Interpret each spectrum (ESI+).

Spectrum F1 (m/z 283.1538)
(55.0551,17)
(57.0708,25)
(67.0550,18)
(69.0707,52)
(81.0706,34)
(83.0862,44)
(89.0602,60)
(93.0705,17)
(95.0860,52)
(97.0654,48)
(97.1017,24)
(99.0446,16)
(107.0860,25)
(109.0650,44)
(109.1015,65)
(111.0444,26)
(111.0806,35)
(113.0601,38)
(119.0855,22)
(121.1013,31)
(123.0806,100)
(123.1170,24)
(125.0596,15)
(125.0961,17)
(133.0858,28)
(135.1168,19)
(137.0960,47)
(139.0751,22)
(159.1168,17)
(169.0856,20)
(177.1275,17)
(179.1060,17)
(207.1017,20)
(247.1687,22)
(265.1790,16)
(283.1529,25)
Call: Likely formula C15H22O5 ([M+H]+, ion C15H23O5+). Elutes at 14.4 min.
Fragment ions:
55.0551 C4H7+
57.0708 C4H9+
67.0550 C5H7+
69.0707 C5H9+
81.0706 C6H9+
83.0862 C6H11+
89.0602 C4H9O2+
93.0705 C7H9+
95.0860 C7H11+
97.0654 C6H9O+
97.1017 C7H13+
99.0446 C5H7O2+
107.0860 C8H11+
109.0650 C7H9O+
109.1015 C8H13+
111.0444 C6H7O2+
111.0806 C7H11O+
113.0601 C6H9O2+
119.0855 C9H11+
123.1170 C9H15+
125.0596 C7H9O2+
125.0961 C8H13O+
135.1168 C10H15+
137.0960 C9H13O+
139.0751 C8H11O2+
159.1168 C12H15+
169.0856 C9H13O3+
177.1275 C12H17O+
207.1017 C12H15O3+ (C3H8O2 lost)
283.1529 precursor

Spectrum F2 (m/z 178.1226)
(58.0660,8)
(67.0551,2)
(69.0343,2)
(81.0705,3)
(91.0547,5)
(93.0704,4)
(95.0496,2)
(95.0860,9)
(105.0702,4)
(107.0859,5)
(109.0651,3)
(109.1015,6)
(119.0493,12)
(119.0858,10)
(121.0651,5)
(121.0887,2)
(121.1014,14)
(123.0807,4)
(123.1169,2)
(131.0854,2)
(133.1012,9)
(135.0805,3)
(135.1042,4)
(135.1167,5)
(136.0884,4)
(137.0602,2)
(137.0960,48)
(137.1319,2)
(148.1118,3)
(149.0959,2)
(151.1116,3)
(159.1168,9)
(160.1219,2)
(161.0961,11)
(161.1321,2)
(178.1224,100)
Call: Ion formula C11H16NO+; adduct and structure open. Elutes at 14.5 min.
Fragment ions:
58.0660 C3H8N+
69.0343 C4H5O+
81.0705 C6H9+ (C5H7NO lost)
91.0547 C7H7+ (C4H9NO lost)
93.0704 C7H9+ (C4H7NO lost)
95.0860 C7H11+ (C4H5NO lost)
105.0702 C8H9+ (C3H7NO lost)
107.0859 C8H11+ (C3H5NO lost)
109.0651 C7H9O+ (C4H7N lost)
109.1015 C8H13+ (C3H3NO lost)
119.0493 C8H7O+ (C3H9N lost)
119.0858 C9H11+ (C2H5NO lost)
121.0651 C8H9O+ (C3H7N lost)
123.1169 C9H15+ (C2HNO lost)
135.0805 C9H11O+ (C2H5N lost)
135.1167 C10H15+ (HNCO lost)
137.0960 C9H13O+ (C2H3N lost)
148.1118 C10H14N+ (CH2O lost)
151.1116 C10H15O+ (HCN lost)
161.0961 C11H13O+ (NH3 lost)
178.1224 precursor

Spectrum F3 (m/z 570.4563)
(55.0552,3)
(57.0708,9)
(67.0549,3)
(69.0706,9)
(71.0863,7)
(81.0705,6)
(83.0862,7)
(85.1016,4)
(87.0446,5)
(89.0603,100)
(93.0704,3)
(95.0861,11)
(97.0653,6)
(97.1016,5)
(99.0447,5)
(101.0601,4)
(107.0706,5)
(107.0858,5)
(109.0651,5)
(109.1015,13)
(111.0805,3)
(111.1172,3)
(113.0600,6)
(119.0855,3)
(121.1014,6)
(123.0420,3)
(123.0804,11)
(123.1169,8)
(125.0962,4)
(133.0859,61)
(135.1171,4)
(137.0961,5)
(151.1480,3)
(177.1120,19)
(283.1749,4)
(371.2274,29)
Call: Likely formula C29H60O9 ([M+NH4]+, ion C29H64NO9+). Elutes at 13.4 min.
Chance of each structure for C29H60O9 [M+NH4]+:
CCCCCCCCCCCCCOCCOCCOCCOCCOCCOCCOCCOCCO, p=30%
CC(C)CCCCCCCCCCOCCOCCOCCOCCOCCOCCOCCOCCO, p=7%
other, p=63%
Fragment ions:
57.0708 C4H9+
69.0706 C5H9+
71.0863 C5H11+
81.0705 C6H9+
83.0862 C6H11+
85.1016 C6H13+
87.0446 C4H7O2+
89.0603 C4H9O2+
95.0861 C7H11+
97.0653 C6H9O+
97.1016 C7H13+
99.0447 C5H7O2+
107.0706 C4H11O3+
107.0858 C8H11+
109.0651 C7H9O+
109.1015 C8H13+
113.0600 C6H9O2+
123.1169 C9H15+
137.0961 C9H13O+
177.1120 C8H17O4+
371.2274 C16H35O9+

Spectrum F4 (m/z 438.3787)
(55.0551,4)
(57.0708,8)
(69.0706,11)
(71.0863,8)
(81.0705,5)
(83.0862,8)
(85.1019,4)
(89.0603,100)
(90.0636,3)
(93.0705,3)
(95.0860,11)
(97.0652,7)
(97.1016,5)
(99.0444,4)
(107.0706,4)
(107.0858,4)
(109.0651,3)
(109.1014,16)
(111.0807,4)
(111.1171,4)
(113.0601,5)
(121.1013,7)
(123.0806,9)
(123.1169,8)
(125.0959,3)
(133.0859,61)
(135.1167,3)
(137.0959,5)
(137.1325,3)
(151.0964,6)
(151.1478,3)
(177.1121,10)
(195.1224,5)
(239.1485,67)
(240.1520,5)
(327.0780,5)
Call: Likely formula C23H48O6 ([M+NH4]+, ion C23H52NO6+). Elutes at 13.4 min.
Chance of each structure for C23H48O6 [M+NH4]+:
2-[2-[2-[2-(2-tridecoxyethoxy)ethoxy]ethoxy]ethoxy]ethanol, CCCCCCCCCCCCCOCCOCCOCCOCCOCCO, p=30%
other, p=70%
Fragment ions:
57.0708 C4H9+
69.0706 C5H9+
71.0863 C5H11+
81.0705 C6H9+
83.0862 C6H11+
85.1019 C6H13+
95.0860 C7H11+
97.0652 C6H9O+
97.1016 C7H13+
107.0706 C4H11O3+
107.0858 C8H11+
109.1014 C8H13+
113.0601 C6H9O2+
123.1169 C9H15+
137.0959 C9H13O+
151.0964 C6H15O4+
195.1224 C8H19O5+

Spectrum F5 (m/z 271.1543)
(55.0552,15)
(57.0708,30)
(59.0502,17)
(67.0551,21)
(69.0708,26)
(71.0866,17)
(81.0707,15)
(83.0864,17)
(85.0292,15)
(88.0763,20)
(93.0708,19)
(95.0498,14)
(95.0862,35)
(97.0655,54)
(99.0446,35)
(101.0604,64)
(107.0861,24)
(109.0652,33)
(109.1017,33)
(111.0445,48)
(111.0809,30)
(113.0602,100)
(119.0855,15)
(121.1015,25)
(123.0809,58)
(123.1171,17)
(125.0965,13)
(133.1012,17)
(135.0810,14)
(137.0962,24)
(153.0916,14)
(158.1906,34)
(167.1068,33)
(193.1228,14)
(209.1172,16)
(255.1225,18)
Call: Likely formula C14H22O5 ([M+H]+, ion C14H23O5+). Elutes at 13.7 min.
Fragment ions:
55.0552 C4H7+
57.0708 C4H9+
59.0502 C3H7O+
67.0551 C5H7+
69.0708 C5H9+
71.0866 C5H11+
81.0707 C6H9+
83.0864 C6H11+
85.0292 C4H5O2+
93.0708 C7H9+
95.0498 C6H7O+
95.0862 C7H11+
97.0655 C6H9O+
99.0446 C5H7O2+
101.0604 C5H9O2+
107.0861 C8H11+
109.0652 C7H9O+
109.1017 C8H13+
111.0445 C6H7O2+
111.0809 C7H11O+
113.0602 C6H9O2+
119.0855 C9H11+
123.1171 C9H15+
125.0965 C8H13O+
135.0810 C9H11O+
137.0962 C9H13O+
153.0916 C9H13O2+
167.1068 C10H15O2+
193.1228 C12H17O2+ (C2H6O3 lost)
209.1172 C12H17O3+ (C2H6O2 lost)
255.1225 C13H19O5+ (CH4 lost)

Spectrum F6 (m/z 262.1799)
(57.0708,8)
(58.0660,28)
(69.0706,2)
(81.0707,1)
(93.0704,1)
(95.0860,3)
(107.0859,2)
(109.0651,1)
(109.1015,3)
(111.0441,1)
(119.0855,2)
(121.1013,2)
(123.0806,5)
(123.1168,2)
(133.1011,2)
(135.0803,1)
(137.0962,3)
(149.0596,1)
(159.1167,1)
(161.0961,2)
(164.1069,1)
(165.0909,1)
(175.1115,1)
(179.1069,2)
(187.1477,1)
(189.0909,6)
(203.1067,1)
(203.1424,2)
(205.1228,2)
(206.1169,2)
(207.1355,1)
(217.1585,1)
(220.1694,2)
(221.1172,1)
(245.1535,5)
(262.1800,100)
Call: Ion formula C16H24NO2+; adduct and structure open. Elutes at 14.4 min.
Fragment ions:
57.0708 C4H9+
58.0660 C3H8N+
69.0706 C5H9+
81.0707 C6H9+
93.0704 C7H9+
95.0860 C7H11+
107.0859 C8H11+
109.0651 C7H9O+
109.1015 C8H13+
111.0441 C6H7O2+
119.0855 C9H11+
123.1168 C9H15+
135.0803 C9H11O+
137.0962 C9H13O+
149.0596 C9H9O2+
159.1167 C12H15+
161.0961 C11H13O+
164.1069 C10H14NO+ (C6H10O lost)
165.0909 C10H13O2+ (C6H11N lost)
175.1115 C12H15O+ (C4H9NO lost)
179.1069 C11H15O2+ (C5H9N lost)
189.0909 C12H13O2+ (C4H11N lost)
203.1067 C13H15O2+ (C3H9N lost)
205.1228 C13H17O2+ (C3H7N lost)
217.1585 C15H21O+ (CH3NO lost)
220.1694 C14H22NO+ (C2H2O lost)
245.1535 C16H21O2+ (NH3 lost)
262.1800 precursor

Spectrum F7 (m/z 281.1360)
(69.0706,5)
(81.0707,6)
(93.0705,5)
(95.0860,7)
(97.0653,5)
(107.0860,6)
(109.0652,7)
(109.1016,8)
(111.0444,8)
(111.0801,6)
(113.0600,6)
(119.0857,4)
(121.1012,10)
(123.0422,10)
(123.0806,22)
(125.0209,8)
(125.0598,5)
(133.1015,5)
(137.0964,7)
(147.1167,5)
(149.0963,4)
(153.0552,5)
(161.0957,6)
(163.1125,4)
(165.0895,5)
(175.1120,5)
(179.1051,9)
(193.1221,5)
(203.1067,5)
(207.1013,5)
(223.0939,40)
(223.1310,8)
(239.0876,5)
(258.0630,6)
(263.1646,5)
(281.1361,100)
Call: Likely formula C13H22O5 ([M+Na]+, ion C13H22NaO5+). Elutes at 14.8 min.
Fragment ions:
69.0706 C5H9+
81.0707 C6H9+
93.0705 C7H9+
95.0860 C7H11+
97.0653 C6H9O+
107.0860 C8H11+
109.0652 C7H9O+
109.1016 C8H13+
111.0444 C6H7O2+
111.0801 C7H11O+
113.0600 C6H9O2+
119.0857 C9H11+
123.0422 C5H8NaO2+
125.0209 C4H6NaO3+
125.0598 C7H9O2+
137.0964 C9H13O+
147.1167 C11H15+
149.0963 C10H13O+
153.0552 C8H9O3+
161.0957 C11H13O+
163.1125 C11H15O+
165.0895 C8H14NaO2+
175.1120 C12H15O+
179.1051 C9H16NaO2+
193.1221 C12H17O2+ (CH5NaO3 lost)
203.1067 C13H15O2+ (H7NaO3 lost)
207.1013 C12H15O3+ (CH7NaO2 lost)
223.0939 C10H16NaO4+ (C3H6O lost)
223.1310 C11H20NaO3+ (C2H2O2 lost)
281.1361 precursor

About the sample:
Source given for the study: environmental samples
Material: algae extract 15% in marine DOM
Method: laboratory 12
Extract: PPL solid-phase extraction
Data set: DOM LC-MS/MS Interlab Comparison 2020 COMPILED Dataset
